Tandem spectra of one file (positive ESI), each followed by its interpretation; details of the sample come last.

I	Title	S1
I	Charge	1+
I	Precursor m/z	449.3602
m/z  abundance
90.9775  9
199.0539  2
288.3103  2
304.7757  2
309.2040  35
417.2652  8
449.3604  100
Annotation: C26H50NaO4+; most likely C26H50O4 as [M+Na]+. No structure assigned. Observed at 10.9 min.
Peak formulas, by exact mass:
- 309.2040 C16H30NaO4+
- 449.3604 C26H50NaO4+ precursor
Candidates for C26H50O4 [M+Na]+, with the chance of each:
- bis(8-methylnonyl) hexanedioate, CC(C)CCCCCCCOC(=O)CCCCC(=O)OCCCCCCCC(C)C (0.10)
- didecyl hexanedioate, CCCCCCCCCCOC(=O)CCCCC(=O)OCCCCCCCCCC (0.05)
- none of these (0.85)

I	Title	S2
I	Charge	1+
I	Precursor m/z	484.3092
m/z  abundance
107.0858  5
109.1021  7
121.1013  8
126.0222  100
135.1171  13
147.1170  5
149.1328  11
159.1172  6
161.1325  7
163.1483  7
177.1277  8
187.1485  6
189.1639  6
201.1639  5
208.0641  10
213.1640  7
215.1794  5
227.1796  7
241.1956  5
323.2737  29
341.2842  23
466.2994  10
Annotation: C26H45NO5S, seen as [M+H]+. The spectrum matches Taurolithocholic acid, CC(CCC(O)=NCCS(=O)(=O)O)C1CCC2C3CCC4CC(O)CCC4(C)C3CCC12C (MSI level 2). Observed at 11.2 min.
Peak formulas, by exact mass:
- 107.0858 C8H11+
- 109.1021 C8H13+
- 121.1013 C9H13+
- 126.0222 C2H8NO3S+
- 135.1171 C10H15+
- 147.1170 C11H15+
- 149.1328 C11H17+
- 159.1172 C12H15+
- 161.1325 C12H17+
- 163.1483 C12H19+
- 177.1277 C12H17O+
- 187.1485 C14H19+
- 189.1639 C14H21+
- 201.1639 C15H21+
- 208.0641 C7H14NO4S+ (*C(C)CCC(O)=NCCS(=O)(=O)O)
- 213.1640 C16H21+
- 215.1794 C16H23+
- 227.1796 C17H23+
- 241.1956 C18H25+
- 323.2737 C24H35+
- 341.2842 C24H37O+
- 466.2994 C26H44NO4S+ (loss of H2O)

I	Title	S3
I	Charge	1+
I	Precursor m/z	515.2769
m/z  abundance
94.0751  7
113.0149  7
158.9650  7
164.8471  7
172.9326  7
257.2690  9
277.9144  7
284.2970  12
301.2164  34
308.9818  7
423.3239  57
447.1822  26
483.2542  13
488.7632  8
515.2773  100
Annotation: No annotation. Observed at 11.0 min.

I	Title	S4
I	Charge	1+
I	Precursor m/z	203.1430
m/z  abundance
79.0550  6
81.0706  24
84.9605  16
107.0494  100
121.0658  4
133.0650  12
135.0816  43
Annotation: Ion formula C14H19O+; adduct and structure open. Observed at 11.2 min.
Peak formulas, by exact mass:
- 79.0550 C6H7+
- 81.0706 C6H9+
- 107.0494 C7H7O+ (loss of C7H12)
- 121.0658 C8H9O+ (loss of C6H10)
- 133.0650 C9H9O+ (loss of C5H10)
- 135.0816 C9H11O+ (loss of C5H8)

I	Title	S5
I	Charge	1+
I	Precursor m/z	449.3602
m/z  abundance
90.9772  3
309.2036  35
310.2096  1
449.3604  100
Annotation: C26H50NaO4+; most likely C26H50O4 as [M+Na]+. No structure assigned. Observed at 10.6 min.
Peak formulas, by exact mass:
- 309.2036 C16H30NaO4+
- 449.3604 C26H50NaO4+ precursor
Candidates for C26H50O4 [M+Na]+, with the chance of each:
- bis(8-methylnonyl) hexanedioate, CC(C)CCCCCCCOC(=O)CCCCC(=O)OCCCCCCCC(C)C (0.24)
- bis(2-propylheptyl) hexanedioate, CCCCCC(CCC)COC(=O)CCCCC(=O)OCC(CCC)CCCCC (0.13)
- bis(2-ethyloctyl) hexanedioate, CCCCCCC(CC)COC(=O)CCCCC(=O)OCC(CC)CCCCCC (0.05)
- bis(5-methyl-2-propan-2-ylhexyl) hexanedioate, CC(C)CCC(COC(=O)CCCCC(=O)OCC(CCC(C)C)C(C)C)C(C)C (0.04)
- none of these (0.54)

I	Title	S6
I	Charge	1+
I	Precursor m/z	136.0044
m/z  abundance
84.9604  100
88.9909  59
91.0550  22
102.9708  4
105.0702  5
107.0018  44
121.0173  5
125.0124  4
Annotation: Unknown. Observed at 10.5 min.

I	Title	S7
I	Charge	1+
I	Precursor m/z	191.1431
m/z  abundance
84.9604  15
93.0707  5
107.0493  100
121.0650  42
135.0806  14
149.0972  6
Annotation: Ion formula C13H19O+; adduct and structure open. Observed at 10.8 min.
Peak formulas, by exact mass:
- 93.0707 C7H9+ (loss of C6H10O)
- 107.0493 C7H7O+ (loss of C6H12)
- 121.0650 C8H9O+ (loss of C5H10)
- 135.0806 C9H11O+ (loss of C4H8)
- 149.0972 C10H13O+ (loss of C3H6)

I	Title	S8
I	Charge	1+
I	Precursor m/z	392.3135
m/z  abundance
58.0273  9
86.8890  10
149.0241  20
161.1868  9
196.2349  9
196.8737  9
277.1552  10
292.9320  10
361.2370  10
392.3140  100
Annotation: No confident match or formula. Observed at 10.7 min.

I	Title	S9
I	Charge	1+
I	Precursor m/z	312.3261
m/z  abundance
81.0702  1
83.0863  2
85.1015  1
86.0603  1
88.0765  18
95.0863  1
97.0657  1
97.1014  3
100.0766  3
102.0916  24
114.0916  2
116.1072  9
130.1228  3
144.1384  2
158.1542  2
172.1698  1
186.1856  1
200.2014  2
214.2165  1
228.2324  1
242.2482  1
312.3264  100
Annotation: C20H42NO+; most likely C20H41NO as [M+H]+. No structure assigned. Likely class: Fatty Acyls. Observed at 11.1 min.
Peak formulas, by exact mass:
- 81.0702 C6H9+
- 83.0863 C6H11+
- 85.1015 C6H13+
- 86.0603 C4H8NO+
- 88.0765 C4H10NO+
- 95.0863 C7H11+
- 97.0657 C6H9O+
- 97.1014 C7H13+
- 100.0766 C5H10NO+
- 102.0916 C5H12NO+
- 114.0916 C6H12NO+
- 116.1072 C6H14NO+
- 130.1228 C7H16NO+
- 144.1384 C8H18NO+
- 158.1542 C9H20NO+
- 172.1698 C10H22NO+
- 186.1856 C11H24NO+
- 200.2014 C12H26NO+
- 214.2165 C13H28NO+ (loss of C7H14)
- 228.2324 C14H30NO+ (loss of C6H12)
- 242.2482 C15H32NO+ (loss of C5H10)
- 312.3264 C20H42NO+ precursor

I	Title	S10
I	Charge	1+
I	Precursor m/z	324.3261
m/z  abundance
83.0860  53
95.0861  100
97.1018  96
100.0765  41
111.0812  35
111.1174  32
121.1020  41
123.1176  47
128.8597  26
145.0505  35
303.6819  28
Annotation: Ion formula C21H42NO+; adduct and structure open. Observed at 10.4 min.
Peak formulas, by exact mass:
- 83.0860 C6H11+
- 95.0861 C7H11+
- 97.1018 C7H13+
- 100.0765 C5H10NO+
- 111.0812 C7H11O+
- 111.1174 C8H15+
- 121.1020 C9H13+
- 123.1176 C9H15+

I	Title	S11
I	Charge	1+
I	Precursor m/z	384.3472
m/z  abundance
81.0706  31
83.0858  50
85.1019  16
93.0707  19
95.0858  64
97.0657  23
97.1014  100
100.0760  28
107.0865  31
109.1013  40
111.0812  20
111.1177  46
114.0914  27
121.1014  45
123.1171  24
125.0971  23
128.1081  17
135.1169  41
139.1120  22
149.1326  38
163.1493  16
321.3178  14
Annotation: C23H46NO3+; most likely C23H45NO3 as [M+H]+. No structure assigned. Likely class: Fatty Acyls. Observed at 10.8 min.
Peak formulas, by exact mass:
- 81.0706 C6H9+
- 83.0858 C6H11+
- 85.1019 C6H13+
- 93.0707 C7H9+
- 95.0858 C7H11+
- 97.0657 C6H9O+
- 97.1014 C7H13+
- 100.0760 C5H10NO+
- 107.0865 C8H11+
- 109.1013 C8H13+
- 111.0812 C7H11O+
- 111.1177 C8H15+
- 114.0914 C6H12NO+
- 121.1014 C9H13+
- 123.1171 C9H15+
- 125.0971 C8H13O+
- 128.1081 C7H14NO+
- 135.1169 C10H15+
- 139.1120 C9H15O+
- 149.1326 C11H17+
- 163.1493 C12H19+
Candidates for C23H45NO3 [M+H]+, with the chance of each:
- 23-amino-23-oxotricosanoic acid, NC(=O)CCCCCCCCCCCCCCCCCCCCCC(=O)O (0.13)
- none of these (0.87)

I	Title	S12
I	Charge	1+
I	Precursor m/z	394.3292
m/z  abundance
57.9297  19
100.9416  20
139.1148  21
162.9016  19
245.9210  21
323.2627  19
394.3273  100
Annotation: Unknown. Observed at 10.5 min.

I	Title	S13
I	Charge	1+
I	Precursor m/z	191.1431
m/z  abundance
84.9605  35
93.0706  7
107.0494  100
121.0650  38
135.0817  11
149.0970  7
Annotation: Ion formula C13H19O+; adduct and structure open. Observed at 10.9 min.
Peak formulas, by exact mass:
- 93.0706 C7H9+ (loss of C6H10O)
- 107.0494 C7H7O+ (loss of C6H12)
- 121.0650 C8H9O+ (loss of C5H10)
- 135.0817 C9H11O+ (loss of C4H8)
- 149.0970 C10H13O+ (loss of C3H6)

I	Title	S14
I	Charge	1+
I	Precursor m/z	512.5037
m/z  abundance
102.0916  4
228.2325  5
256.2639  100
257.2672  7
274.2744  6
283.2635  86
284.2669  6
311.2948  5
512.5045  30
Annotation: Ion formula C32H66NO3+; adduct and structure open. Likely class: Fatty Acyls. Observed at 11.2 min.
Peak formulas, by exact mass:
- 102.0916 C5H12NO+
- 228.2325 C14H30NO+
- 256.2639 C16H34NO+
- 274.2744 C16H36NO2+
- 283.2635 C18H35O2+
- 311.2948 C20H39O2+
- 512.5045 C32H66NO3+ precursor

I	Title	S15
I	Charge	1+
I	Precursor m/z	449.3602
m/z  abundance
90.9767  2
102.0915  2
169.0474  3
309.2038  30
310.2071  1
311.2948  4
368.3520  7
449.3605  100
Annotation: C26H50NaO4+; most likely C26H50O4 as [M+Na]+. No structure assigned. Likely class: Fatty Acyls. Observed at 10.8 min.
Peak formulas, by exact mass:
- 169.0474 C6H10NaO4+
- 309.2038 C16H30NaO4+
- 311.2948 C20H39O2+
- 449.3605 C26H50NaO4+ precursor
Candidates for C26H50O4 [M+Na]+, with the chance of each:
- bis(8-methylnonyl) hexanedioate, CC(C)CCCCCCCOC(=O)CCCCC(=O)OCCCCCCCC(C)C (0.24)
- bis(2-propylheptyl) hexanedioate, CCCCCC(CCC)COC(=O)CCCCC(=O)OCC(CCC)CCCCC (0.13)
- bis(2-ethyloctyl) hexanedioate, CCCCCCC(CC)COC(=O)CCCCC(=O)OCC(CC)CCCCCC (0.05)
- bis(5-methyl-2-propan-2-ylhexyl) hexanedioate, CC(C)CCC(COC(=O)CCCCC(=O)OCC(CCC(C)C)C(C)C)C(C)C (0.04)
- none of these (0.54)

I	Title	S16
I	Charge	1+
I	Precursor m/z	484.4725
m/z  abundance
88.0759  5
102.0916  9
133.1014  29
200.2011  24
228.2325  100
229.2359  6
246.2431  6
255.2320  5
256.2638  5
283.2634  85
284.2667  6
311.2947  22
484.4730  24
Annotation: Best ion formula, uncertain: C30H62NO3+. Observed at 10.9 min.
Peak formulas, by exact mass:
- 88.0759 C4H10NO+
- 102.0916 C5H12NO+
- 133.1014 C10H13+
- 200.2011 C12H26NO+
- 228.2325 C14H30NO+
- 246.2431 C14H32NO2+
- 255.2320 C16H31O2+
- 256.2638 C16H34NO+
- 283.2634 C18H35O2+
- 311.2947 C20H39O2+
- 484.4730 C30H62NO3+ precursor

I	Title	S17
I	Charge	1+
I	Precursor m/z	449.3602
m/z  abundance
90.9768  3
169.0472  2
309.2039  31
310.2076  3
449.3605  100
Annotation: C26H50NaO4+; most likely C26H50O4 as [M+Na]+. No structure assigned. Observed at 10.6 min.
Peak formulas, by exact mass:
- 169.0472 C6H10NaO4+
- 309.2039 C16H30NaO4+
- 449.3605 C26H50NaO4+ precursor
Candidates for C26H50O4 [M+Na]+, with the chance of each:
- bis(8-methylnonyl) hexanedioate, CC(C)CCCCCCCOC(=O)CCCCC(=O)OCCCCCCCC(C)C (0.24)
- bis(2-propylheptyl) hexanedioate, CCCCCC(CCC)COC(=O)CCCCC(=O)OCC(CCC)CCCCC (0.13)
- bis(2-ethyloctyl) hexanedioate, CCCCCCC(CC)COC(=O)CCCCC(=O)OCC(CC)CCCCCC (0.05)
- bis(5-methyl-2-propan-2-ylhexyl) hexanedioate, CC(C)CCC(COC(=O)CCCCC(=O)OCC(CCC(C)C)C(C)C)C(C)C (0.04)
- none of these (0.54)

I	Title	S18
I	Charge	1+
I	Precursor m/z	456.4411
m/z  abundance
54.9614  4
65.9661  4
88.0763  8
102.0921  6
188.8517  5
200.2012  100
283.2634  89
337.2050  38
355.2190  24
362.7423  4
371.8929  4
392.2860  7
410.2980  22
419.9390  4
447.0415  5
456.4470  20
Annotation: Ion formula C28H58NO3+; adduct and structure open. Observed at 10.6 min.
Peak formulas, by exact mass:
- 200.2012 C12H26NO+
- 283.2634 C18H35O2+
- 456.4470 C28H58NO3+ precursor

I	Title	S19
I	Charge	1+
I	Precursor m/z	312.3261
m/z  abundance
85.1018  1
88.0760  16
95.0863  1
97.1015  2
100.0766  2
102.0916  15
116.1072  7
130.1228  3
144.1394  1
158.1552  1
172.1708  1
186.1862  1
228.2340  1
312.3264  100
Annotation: C20H42NO+; most likely C20H41NO as [M+H]+. No structure assigned. Observed at 11.2 min.
Peak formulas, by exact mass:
- 85.1018 C6H13+
- 88.0760 C4H10NO+
- 95.0863 C7H11+
- 97.1015 C7H13+
- 100.0766 C5H10NO+
- 102.0916 C5H12NO+
- 116.1072 C6H14NO+
- 130.1228 C7H16NO+
- 144.1394 C8H18NO+
- 158.1552 C9H20NO+
- 172.1708 C10H22NO+
- 186.1862 C11H24NO+
- 312.3264 C20H42NO+ precursor
Candidates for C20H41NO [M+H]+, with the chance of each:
- Icosanamide, CCCCCCCCCCCCCCCCCCCC(N)=O (0.22)
- N-octadecylacetamide, CCCCCCCCCCCCCCCCCCNC(C)=O (0.04)
- none of these (0.74)

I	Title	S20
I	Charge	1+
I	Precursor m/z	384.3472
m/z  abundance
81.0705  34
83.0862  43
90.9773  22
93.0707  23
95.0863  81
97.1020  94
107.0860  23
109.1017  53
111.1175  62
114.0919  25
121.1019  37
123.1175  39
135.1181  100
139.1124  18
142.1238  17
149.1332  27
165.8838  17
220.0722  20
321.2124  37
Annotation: C23H46NO3+; most likely C23H45NO3 as [M+H]+. No structure assigned. Likely class: Fatty Acyls. Observed at 10.9 min.
Peak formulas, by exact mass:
- 81.0705 C6H9+
- 83.0862 C6H11+
- 93.0707 C7H9+
- 95.0863 C7H11+
- 97.1020 C7H13+
- 107.0860 C8H11+
- 109.1017 C8H13+
- 111.1175 C8H15+
- 114.0919 C6H12NO+
- 121.1019 C9H13+
- 123.1175 C9H15+
- 135.1181 C10H15+
- 139.1124 C9H15O+
- 142.1238 C8H16NO+
- 149.1332 C11H17+
Candidates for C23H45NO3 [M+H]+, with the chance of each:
- 23-amino-23-oxotricosanoic acid, NC(=O)CCCCCCCCCCCCCCCCCCCCCC(=O)O (0.12)
- none of these (0.88)

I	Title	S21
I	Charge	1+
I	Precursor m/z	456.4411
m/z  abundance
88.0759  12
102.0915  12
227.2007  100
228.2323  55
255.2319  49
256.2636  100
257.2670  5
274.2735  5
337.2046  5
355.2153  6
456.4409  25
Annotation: Best ion formula, uncertain: C28H58NO3+. Observed at 10.5 min.
Peak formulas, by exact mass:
- 88.0759 C4H10NO+
- 102.0915 C5H12NO+
- 227.2007 C14H27O2+
- 228.2323 C14H30NO+
- 255.2319 C16H31O2+
- 256.2636 C16H34NO+
- 456.4409 C28H58NO3+ precursor

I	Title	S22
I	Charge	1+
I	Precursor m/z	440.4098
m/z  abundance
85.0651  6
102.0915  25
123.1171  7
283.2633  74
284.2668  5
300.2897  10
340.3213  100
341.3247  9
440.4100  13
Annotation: C27H54NO3+; most likely C27H53NO3 as [M+H]+. No structure assigned. Likely class: Fatty Acyls. Observed at 10.2 min.
Peak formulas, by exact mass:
- 85.0651 C5H9O+
- 102.0915 C5H12NO+
- 123.1171 C9H15+
- 283.2633 C18H35O2+
- 300.2897 C18H38NO2+
- 340.3213 C21H42NO2+
- 440.4100 C27H54NO3+ precursor
Candidates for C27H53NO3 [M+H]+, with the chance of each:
- CCCCCCCCCCCCCCCC(=O)OCCN1C(C)(C)CC(O)CC1(C)C (in silico) (0.20)
- none of these (0.80)

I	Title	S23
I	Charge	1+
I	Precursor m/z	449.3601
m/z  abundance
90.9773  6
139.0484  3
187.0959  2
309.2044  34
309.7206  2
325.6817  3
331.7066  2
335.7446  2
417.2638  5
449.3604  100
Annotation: C26H50NaO4+; most likely C26H50O4 as [M+Na]+. No structure assigned. Observed at 11.0 min.
Peak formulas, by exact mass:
- 187.0959 C9H15O4+
- 309.2044 C16H30NaO4+
- 449.3604 C26H50NaO4+ precursor
Candidates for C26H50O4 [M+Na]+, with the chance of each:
- bis(8-methylnonyl) hexanedioate, CC(C)CCCCCCCOC(=O)CCCCC(=O)OCCCCCCCC(C)C (0.10)
- didecyl hexanedioate, CCCCCCCCCCOC(=O)CCCCC(=O)OCCCCCCCCCC (0.05)
- none of these (0.85)

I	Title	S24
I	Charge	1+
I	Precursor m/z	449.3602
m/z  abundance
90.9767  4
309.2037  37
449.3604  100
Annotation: C26H50NaO4+; most likely C26H50O4 as [M+Na]+. No structure assigned. Likely class: Fatty Acyls. Observed at 10.8 min.
Peak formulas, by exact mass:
- 309.2037 C16H30NaO4+
- 449.3604 C26H50NaO4+ precursor
Candidates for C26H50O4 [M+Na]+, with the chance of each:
- bis(8-methylnonyl) hexanedioate, CC(C)CCCCCCCOC(=O)CCCCC(=O)OCCCCCCCC(C)C (0.24)
- bis(2-propylheptyl) hexanedioate, CCCCCC(CCC)COC(=O)CCCCC(=O)OCC(CCC)CCCCC (0.13)
- bis(2-ethyloctyl) hexanedioate, CCCCCCC(CC)COC(=O)CCCCC(=O)OCC(CC)CCCCCC (0.05)
- bis(5-methyl-2-propan-2-ylhexyl) hexanedioate, CC(C)CCC(COC(=O)CCCCC(=O)OCC(CCC(C)C)C(C)C)C(C)C (0.04)
- none of these (0.54)

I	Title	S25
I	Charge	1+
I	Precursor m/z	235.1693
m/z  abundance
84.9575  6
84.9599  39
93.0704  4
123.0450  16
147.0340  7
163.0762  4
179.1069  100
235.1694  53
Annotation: C15H23O2+; most likely C15H22O2 as [M+H]+. No structure assigned. Observed at 10.1 min.
Peak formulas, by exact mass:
- 93.0704 C7H9+
- 123.0450 C7H7O2+
- 163.0762 C10H11O2+ (loss of C5H12)
- 179.1069 C11H15O2+ (loss of C4H8)
- 235.1694 C15H23O2+ precursor

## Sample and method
Acquired on: Thermo Fusion
Material: metabolite standards
Run type: standard
Title: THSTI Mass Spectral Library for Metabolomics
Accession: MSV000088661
